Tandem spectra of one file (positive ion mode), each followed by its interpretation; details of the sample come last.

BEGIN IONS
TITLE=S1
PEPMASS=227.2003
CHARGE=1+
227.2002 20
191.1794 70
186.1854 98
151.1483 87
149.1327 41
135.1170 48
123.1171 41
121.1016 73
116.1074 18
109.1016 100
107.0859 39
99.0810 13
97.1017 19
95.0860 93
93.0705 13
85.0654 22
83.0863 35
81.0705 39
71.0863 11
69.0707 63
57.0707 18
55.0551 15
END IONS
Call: Ion C14H27O2+, likely [M+H]+ of C14H26O2; structure open. Confidence 0.94. Observed at 2.5 min.
Assigned peaks: 227.2002 C14H27O2+ (precursor); 191.1794 C14H23+ (2 H2O lost); 151.1483 C11H19+ (C3H8O2 lost); 149.1327 C11H17+ (C3H10O2 lost); 123.1171 C9H15+; 121.1016 C9H13+; 109.1016 C8H13+; 107.0859 C8H11+; 99.0810 C6H11O+; 97.1017 C7H13+; 95.0860 C7H11+; 93.0705 C7H9+; 85.0654 C5H9O+; 83.0863 C6H11+; 81.0705 C6H9+; 71.0863 C5H11+; 69.0707 C5H9+; 57.0707 C4H9+; 55.0551 C4H7+

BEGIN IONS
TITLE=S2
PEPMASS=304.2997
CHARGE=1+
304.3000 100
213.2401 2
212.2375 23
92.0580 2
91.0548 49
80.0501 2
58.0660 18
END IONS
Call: Benzododecinium, CCCCCCCCCCCC[N+](C)(C)Cc1ccccc1 or a close isomer (C21H38N, [M]+). Likely class: Benzene and substituted derivatives. Confidence 0.96. Observed at 2.5 min.
Assigned peaks: 304.3000 C21H38N+ (precursor); 212.2375 C14H30N+ (C7H8 lost); 91.0548 C7H7+; 58.0660 C3H8N+
Possible structures for C21H38N [M]+ (probability): Benzododecinium, CCCCCCCCCCCC[N+](C)(C)Cc1ccccc1 0.48; other 0.52

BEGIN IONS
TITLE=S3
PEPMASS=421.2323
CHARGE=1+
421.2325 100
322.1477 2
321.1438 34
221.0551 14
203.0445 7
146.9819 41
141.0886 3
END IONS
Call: Ion C18H39NaO7P+, likely [M+Na]+ of C18H39O7P; structure open. Confidence 1.00. Observed at 2.6 min.
Assigned peaks: 421.2325 C18H39NaO7P+ (precursor); 321.1438 C12H27NaO6P+; 221.0551 C6H15NaO5P+; 203.0445 C6H13NaO4P+; 146.9819 C2H5NaO4P+; 141.0886 C6H14NaO2+

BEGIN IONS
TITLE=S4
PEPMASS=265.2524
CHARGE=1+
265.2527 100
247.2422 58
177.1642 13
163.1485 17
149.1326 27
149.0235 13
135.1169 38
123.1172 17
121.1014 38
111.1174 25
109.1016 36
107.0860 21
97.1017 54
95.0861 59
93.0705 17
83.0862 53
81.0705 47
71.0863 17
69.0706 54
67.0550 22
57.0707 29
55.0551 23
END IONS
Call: [M+H-H2O]+ of FA 18:1, C18H34O2; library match, given at the level the spectrum supports. Observed at 2.6 min.
Assigned peaks: 265.2527 C18H33O+ (precursor); 247.2422 C18H31+ (H2O lost); 177.1642 C13H21+ (C5H12O lost); 163.1485 C12H19+; 149.1326 C11H17+; 135.1169 C10H15+; 123.1172 C9H15+; 121.1014 C9H13+; 111.1174 C8H15+; 109.1016 C8H13+; 107.0860 C8H11+; 97.1017 C7H13+; 95.0861 C7H11+; 93.0705 C7H9+; 83.0862 C6H11+; 81.0705 C6H9+; 71.0863 C5H11+; 69.0706 C5H9+; 67.0550 C5H7+; 57.0707 C4H9+; 55.0551 C4H7+

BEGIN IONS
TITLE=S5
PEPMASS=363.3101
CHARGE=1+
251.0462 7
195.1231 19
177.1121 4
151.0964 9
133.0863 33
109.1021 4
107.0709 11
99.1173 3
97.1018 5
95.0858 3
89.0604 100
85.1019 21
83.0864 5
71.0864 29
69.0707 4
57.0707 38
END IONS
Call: C20H42O5, seen as [M+H]+. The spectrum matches 3,6,9,12-Tetraoxatetracosan-1-ol, CCCCCCCCCCCCOCCOCCOCCOCCO (MSI level 2). Chain isomers are possible. Observed at 2.7 min.
Assigned peaks: 195.1231 C8H19O5+; 151.0964 C6H15O4+; 107.0709 C4H11O3+; 99.1173 C7H15+; 97.1018 C7H13+; 85.1019 C6H13+; 83.0864 C6H11+; 71.0864 C5H11+; 69.0707 C5H9+; 57.0707 C4H9+

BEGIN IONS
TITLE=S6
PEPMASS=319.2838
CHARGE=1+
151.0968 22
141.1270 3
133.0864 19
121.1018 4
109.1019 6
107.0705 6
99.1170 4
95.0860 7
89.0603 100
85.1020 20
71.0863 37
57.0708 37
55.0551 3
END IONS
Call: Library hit: Triethylene Glycol Monododecyl Ether; C18H38O4; [M+H]+; C(CCC)CCCCCCCCOCCOCCOCCO. Chain, branch and double-bond positions are not determined. Observed at 2.7 min.
Assigned peaks: 151.0968 C6H15O4+; 107.0705 C4H11O3+; 99.1170 C7H15+; 85.1020 C6H13+; 71.0863 C5H11+; 57.0708 C4H9+

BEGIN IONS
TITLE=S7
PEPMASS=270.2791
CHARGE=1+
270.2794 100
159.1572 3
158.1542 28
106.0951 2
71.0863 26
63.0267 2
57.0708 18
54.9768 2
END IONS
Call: Ion C17H36NO+, likely [M+H]+ of C17H35NO; structure open. Confidence 0.97. Observed at 2.7 min.
Assigned peaks: 270.2794 C17H36NO+ (precursor); 158.1542 C9H20NO+; 71.0863 C5H11+; 57.0708 C4H9+
Possible structures for C17H35NO [M+H]+ (probability): N,N-bis(2-ethylhexyl)formamide, CCCCC(CC)CN(C=O)CC(CC)CCCC 0.15; N,N-dioctylformamide, CCCCCCCCN(C=O)CCCCCCCC 0.06; N-octylnonanamide, CCCCCCCCNC(=O)CCCCCCCC 0.04; other 0.75

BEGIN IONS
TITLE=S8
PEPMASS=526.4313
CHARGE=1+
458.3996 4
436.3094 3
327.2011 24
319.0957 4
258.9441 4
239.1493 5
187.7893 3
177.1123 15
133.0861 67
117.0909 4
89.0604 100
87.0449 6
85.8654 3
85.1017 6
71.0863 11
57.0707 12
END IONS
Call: Ion C27H60NO8+, likely [M+NH4]+ of C27H56O8; structure open. Likely class: Organooxygen compounds. Confidence 0.97. Observed at 2.7 min.
Assigned peaks: 239.1493 C10H23O6+; 87.0449 C4H7O2+; 85.1017 C6H13+; 71.0863 C5H11+; 57.0707 C4H9+
Possible structures for C27H56O8 [M+NH4]+ (probability): CCCCCCCCCCCCCOCCOCCOCCOCCOCCOCCOCCO 0.19; CCCCCCCCCCCC(C)OCCOCCOCCOCCOCCOCCOCCO (in silico) 0.10; other 0.71

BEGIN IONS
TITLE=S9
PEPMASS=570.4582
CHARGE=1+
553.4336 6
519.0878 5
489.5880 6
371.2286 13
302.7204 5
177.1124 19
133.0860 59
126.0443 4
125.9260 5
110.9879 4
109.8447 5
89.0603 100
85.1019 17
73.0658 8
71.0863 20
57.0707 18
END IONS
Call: Ion C29H64NO9+, likely [M+NH4]+ of C29H60O9; structure open. Confidence 0.91. Observed at 2.7 min.
Assigned peaks: 553.4336 C29H61O9+ (NH3 lost); 371.2286 C16H35O9+; 177.1124 C8H17O4+; 133.0860 C6H13O3+; 89.0603 C4H9O2+; 85.1019 C6H13+; 73.0658 C4H9O+; 71.0863 C5H11+; 57.0707 C4H9+
Possible structures for C29H60O9 [M+NH4]+ (probability): CCCCCCCCCCCC(C)OCCOCCOCCOCCOCCOCCOCCOCCO 0.26; CCCCCCCCCCCCCOCCOCCOCCOCCOCCOCCOCCOCCO 0.14; CCCCCCCCCCC(CC)OCCOCCOCCOCCOCCOCCOCCOCCO (in silico) 0.04; CCCCCCC(CCCCCC)OCCOCCOCCOCCOCCOCCOCCOCCO (in silico) 0.03; other 0.53

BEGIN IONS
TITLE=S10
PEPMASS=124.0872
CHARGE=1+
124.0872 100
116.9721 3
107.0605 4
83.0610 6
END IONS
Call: Ion formula C6H10N3+; adduct and structure open. Confidence 1.00. Observed at 3.5 min.
Assigned peaks: 124.0872 C6H10N3+ (precursor); 107.0605 C6H7N2+ (NH3 lost); 83.0610 C4H7N2+ (C2H3N lost)

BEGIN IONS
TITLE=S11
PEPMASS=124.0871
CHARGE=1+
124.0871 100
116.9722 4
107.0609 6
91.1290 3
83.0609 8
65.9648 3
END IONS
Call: Ion formula C6H10N3+; adduct and structure open. Confidence 1.00. Observed at 4.5 min.
Assigned peaks: 124.0871 C6H10N3+ (precursor); 107.0609 C6H7N2+ (NH3 lost); 83.0609 C4H7N2+ (C2H3N lost)

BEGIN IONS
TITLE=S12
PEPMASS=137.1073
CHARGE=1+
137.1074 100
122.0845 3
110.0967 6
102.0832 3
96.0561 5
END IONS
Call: Ion C8H13N2+, likely [M+H]+ of C8H12N2; structure open. Confidence 0.94. Observed at 5.7 min.
Assigned peaks: 137.1074 C8H13N2+ (precursor); 122.0845 C7H10N2+•; 110.0967 C7H12N+ (HCN lost)
Possible structures for C8H12N2 [M+H]+ (probability): Tetramethylsuccinonitrile, CC(C)(C#N)C(C)(C)C#N 0.11; other 0.89

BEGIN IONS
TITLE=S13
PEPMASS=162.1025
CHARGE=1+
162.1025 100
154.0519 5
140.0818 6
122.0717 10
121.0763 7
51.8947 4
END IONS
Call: Ion formula C9H12N3+; adduct and structure open. Confidence 0.96. Observed at 5.7 min.
Assigned peaks: 162.1025 C9H12N3+ (precursor); 122.0717 C6H8N3+ (C3H4 lost); 121.0763 C7H9N2+ (C2H3N lost)

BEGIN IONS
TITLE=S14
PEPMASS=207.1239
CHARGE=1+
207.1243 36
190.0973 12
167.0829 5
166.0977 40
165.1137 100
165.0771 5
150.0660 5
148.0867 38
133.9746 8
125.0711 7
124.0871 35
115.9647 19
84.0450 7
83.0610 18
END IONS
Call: Ion formula C10H15N4O+; adduct and structure open. Confidence 0.95. Observed at 5.8 min.
Assigned peaks: 207.1243 C10H15N4O+ (precursor); 190.0973 C10H12N3O+ (NH3 lost); 166.0977 C8H12N3O+ (C2H3N lost); 165.1137 C8H13N4+ (C2H2O lost); 165.0771 C7H9N4O+ (C3H6 lost); 150.0660 C7H8N3O+ (C3H7N lost); 148.0867 C8H10N3+ (C2H5NO lost); 125.0711 C6H9N2O+ (C4H6N2 lost); 124.0871 C6H10N3+ (C4H5NO lost); 84.0450 C4H6NO+; 83.0610 C4H7N2+

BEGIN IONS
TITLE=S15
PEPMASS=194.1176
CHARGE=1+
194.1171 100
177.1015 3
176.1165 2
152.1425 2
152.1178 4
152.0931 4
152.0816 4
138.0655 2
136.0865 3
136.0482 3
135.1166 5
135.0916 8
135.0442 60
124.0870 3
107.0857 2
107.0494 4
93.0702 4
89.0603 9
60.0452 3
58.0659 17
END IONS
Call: Ion formula C11H16NO2+; adduct and structure open. Confidence 1.00. Observed at 5.8 min.
Assigned peaks: 194.1171 C11H16NO2+ (precursor); 135.1166 C10H15+ (CHNO2 lost); 135.0442 C8H7O2+ (C3H9N lost); 107.0857 C8H11+ (C3H5NO2 lost); 107.0494 C7H7O+ (C4H9NO lost); 93.0702 C7H9+; 60.0452 C2H6NO+; 58.0659 C3H8N+
Possible structures for C11H16NO2 [M]+ (probability): (4-carboxyphenyl)methyl-trimethylazanium, C[N+](C)(C)Cc1ccc(C(=O)O)cc1 0.27; other 0.73

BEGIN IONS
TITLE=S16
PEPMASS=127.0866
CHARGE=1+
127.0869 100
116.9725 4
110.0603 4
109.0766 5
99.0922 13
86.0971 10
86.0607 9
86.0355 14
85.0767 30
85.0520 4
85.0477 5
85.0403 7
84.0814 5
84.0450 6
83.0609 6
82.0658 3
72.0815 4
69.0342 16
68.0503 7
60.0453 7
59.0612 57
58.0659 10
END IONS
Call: Ion formula C6H11N2O+; adduct and structure open. Confidence 1.00. Observed at 5.8 min.
Assigned peaks: 127.0869 C6H11N2O+ (precursor); 110.0603 C6H8NO+ (NH3 lost); 109.0766 C6H9N2+ (H2O lost); 99.0922 C5H11N2+ (CO lost); 86.0607 C4H8NO+ (C2H3N lost); 85.0767 C4H9N2+ (C2H2O lost); 85.0403 C3H5N2O+ (C3H6 lost); 84.0814 C5H10N+ (HNCO lost); 84.0450 C4H6NO+ (C2H5N lost); 83.0609 C4H7N2+ (C2H4O lost); 82.0658 C5H8N+ (CH3NO lost); 72.0815 C4H10N+ (C2HNO lost); 69.0342 C4H5O+ (C2H6N2 lost); 68.0503 C4H6N+ (C2H5NO lost); 60.0453 C2H6NO+ (C4H5N lost); 59.0612 C2H7N2+ (C4H4O lost); 58.0659 C3H8N+ (C3H3NO lost)

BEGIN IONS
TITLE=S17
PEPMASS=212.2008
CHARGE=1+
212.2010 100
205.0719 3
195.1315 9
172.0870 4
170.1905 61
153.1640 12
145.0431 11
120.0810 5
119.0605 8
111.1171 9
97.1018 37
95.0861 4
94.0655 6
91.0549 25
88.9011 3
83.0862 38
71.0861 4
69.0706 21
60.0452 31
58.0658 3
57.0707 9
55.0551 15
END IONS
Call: Ion formula C13H26NO+; adduct and structure open. Confidence 1.00. Observed at 5.8 min.
Assigned peaks: 212.2010 C13H26NO+ (precursor); 170.1905 C11H24N+ (C2H2O lost); 153.1640 C11H21+ (C2H5NO lost); 111.1171 C8H15+; 97.1018 C7H13+; 95.0861 C7H11+; 94.0655 C6H8N+; 91.0549 C7H7+; 83.0862 C6H11+; 71.0861 C5H11+; 69.0706 C5H9+; 60.0452 C2H6NO+; 58.0658 C3H8N+; 57.0707 C4H9+; 55.0551 C4H7+

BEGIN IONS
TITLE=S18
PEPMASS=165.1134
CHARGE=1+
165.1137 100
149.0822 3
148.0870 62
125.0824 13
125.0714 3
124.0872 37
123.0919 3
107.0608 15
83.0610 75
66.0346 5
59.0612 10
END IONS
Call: Ion formula C8H13N4+; adduct and structure open. Confidence 1.00. Observed at 5.9 min.
Assigned peaks: 165.1137 C8H13N4+ (precursor); 148.0870 C8H10N3+ (NH3 lost); 125.0824 C5H9N4+ (C3H4 lost); 124.0872 C6H10N3+ (C2H3N lost); 123.0919 C7H11N2+ (CH2N2 lost); 107.0608 C6H7N2+ (C2H6N2 lost); 83.0610 C4H7N2+ (C4H6N2 lost); 66.0346 C4H4N+ (C4H9N3 lost); 59.0612 C2H7N2+

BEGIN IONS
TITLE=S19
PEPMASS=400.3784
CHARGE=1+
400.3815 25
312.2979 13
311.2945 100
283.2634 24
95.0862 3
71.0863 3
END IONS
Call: Tentative composition C24H50NO3+. Confidence 0.86. Observed at 5.9 min.
Assigned peaks: 400.3815 C24H50NO3+ (precursor); 311.2945 C20H39O2+ (C4H11NO lost); 283.2634 C18H35O2+
Possible structures for C24H50NO3 [M]+ (probability): 2-hydroxyethyl-dimethyl-(2-octadecanoyloxyethyl)azanium, CCCCCCCCCCCCCCCCCC(=O)OCC[N+](C)(C)CCO 0.27; other 0.73

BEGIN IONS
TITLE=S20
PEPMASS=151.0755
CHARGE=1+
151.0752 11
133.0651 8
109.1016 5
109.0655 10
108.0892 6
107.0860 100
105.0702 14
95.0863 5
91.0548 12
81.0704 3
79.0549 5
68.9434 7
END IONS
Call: Ion C9H11O2+, likely [M+H]+ of C9H10O2; structure open. Likely class: Benzene and substituted derivatives. Confidence 0.97. Observed at 10.3 min.
Assigned peaks: 151.0752 C9H11O2+ (precursor); 133.0651 C9H9O+ (H2O lost); 109.0655 C7H9O+ (C2H2O lost); 107.0860 C8H11+ (CO2 lost); 105.0702 C8H9+ (CH2O2 lost); 95.0863 C7H11+ (C2O2 lost); 91.0548 C7H7+ (C2H4O2 lost); 79.0549 C6H7+ (C3H4O2 lost)
Possible structures for C9H10O2 [M+H]+ (probability): 3,4-Dimethylbenzoic acid, Cc1ccc(C(=O)O)cc1C 0.12; Hydrocinnamic acid, O=C(O)CCc1ccccc1 0.09; 3,5-dimethylbenzoic acid, Cc1cc(C)cc(C(=O)O)c1 0.08; 2,3-dimethylbenzoic acid, Cc1cccc(C(=O)O)c1C 0.07; 2,4-dimethylbenzoic acid, Cc1ccc(C(=O)O)c(C)c1 0.05; other 0.59

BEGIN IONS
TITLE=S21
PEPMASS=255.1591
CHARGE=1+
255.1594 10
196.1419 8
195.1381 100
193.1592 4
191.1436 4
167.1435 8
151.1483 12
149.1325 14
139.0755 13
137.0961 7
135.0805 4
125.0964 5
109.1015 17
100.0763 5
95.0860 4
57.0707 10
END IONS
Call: Ion C14H23O4+, likely [M+H]+ of C14H22O4; structure open. Confidence 0.91. Observed at 10.3 min.
Assigned peaks: 255.1594 C14H23O4+ (precursor); 195.1381 C12H19O2+ (C2H4O2 lost); 167.1435 C11H19O+ (C3H4O3 lost); 151.1483 C11H19+; 149.1325 C11H17+; 139.0755 C8H11O2+; 137.0961 C9H13O+; 125.0964 C8H13O+; 109.1015 C8H13+; 95.0860 C7H11+; 57.0707 C4H9+

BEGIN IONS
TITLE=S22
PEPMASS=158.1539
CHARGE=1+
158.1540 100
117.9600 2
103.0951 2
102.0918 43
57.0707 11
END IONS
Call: Ion C9H20NO+, likely [M+H]+ of C9H19NO; structure open. Confidence 0.98. Observed at 10.3 min.
Assigned peaks: 158.1540 C9H20NO+ (precursor); 102.0918 C5H12NO+ (C4H8 lost); 57.0707 C4H9+

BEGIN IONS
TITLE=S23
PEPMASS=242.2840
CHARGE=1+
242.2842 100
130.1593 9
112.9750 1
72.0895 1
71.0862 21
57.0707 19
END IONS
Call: Ion formula C16H36N+; adduct and structure open. Likely class: Organonitrogen compounds. Confidence 1.00. Observed at 10.4 min.
Assigned peaks: 242.2842 C16H36N+ (precursor); 130.1593 C8H20N+; 71.0862 C5H11+; 57.0707 C4H9+

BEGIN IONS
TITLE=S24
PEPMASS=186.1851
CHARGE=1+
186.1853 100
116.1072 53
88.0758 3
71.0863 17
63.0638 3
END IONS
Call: Ion C11H24NO+, likely [M+H]+ of C11H23NO; structure open. Confidence 0.99. Observed at 10.5 min.
Assigned peaks: 186.1853 C11H24NO+ (precursor); 116.1072 C6H14NO+ (C5H10 lost); 88.0758 C4H10NO+ (C7H14 lost); 71.0863 C5H11+
Possible structures for C11H23NO [M+H]+ (probability): N-[(2S)-2-methylbutyl]hexanamide, CCCCCC(=O)NCC(C)CC 0.28; N-pentylhexanamide, CCCCCNC(=O)CCCCC 0.04; CCC(C)CNC(=O)C(C)C(C)C (in silico) 0.03; other 0.65

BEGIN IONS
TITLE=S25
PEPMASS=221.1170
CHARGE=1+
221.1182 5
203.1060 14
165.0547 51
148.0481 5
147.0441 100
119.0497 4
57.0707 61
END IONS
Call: Ion formula C13H17O3+; adduct and structure open. Confidence 1.00. Observed at 10.5 min.
Assigned peaks: 221.1182 C13H17O3+ (precursor); 165.0547 C9H9O3+ (C4H8 lost); 147.0441 C9H7O2+ (C4H10O lost); 119.0497 C8H7O+; 57.0707 C4H9+

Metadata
Source given for the study: Rattus norvegicus
Mass spectrometer: Q Exactive
Study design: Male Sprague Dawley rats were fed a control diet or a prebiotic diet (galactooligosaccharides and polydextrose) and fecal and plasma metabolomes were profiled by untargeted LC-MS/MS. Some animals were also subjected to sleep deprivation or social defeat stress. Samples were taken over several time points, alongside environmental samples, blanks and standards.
Method: wash method
Study: ONR Primary - Stool and Plasma
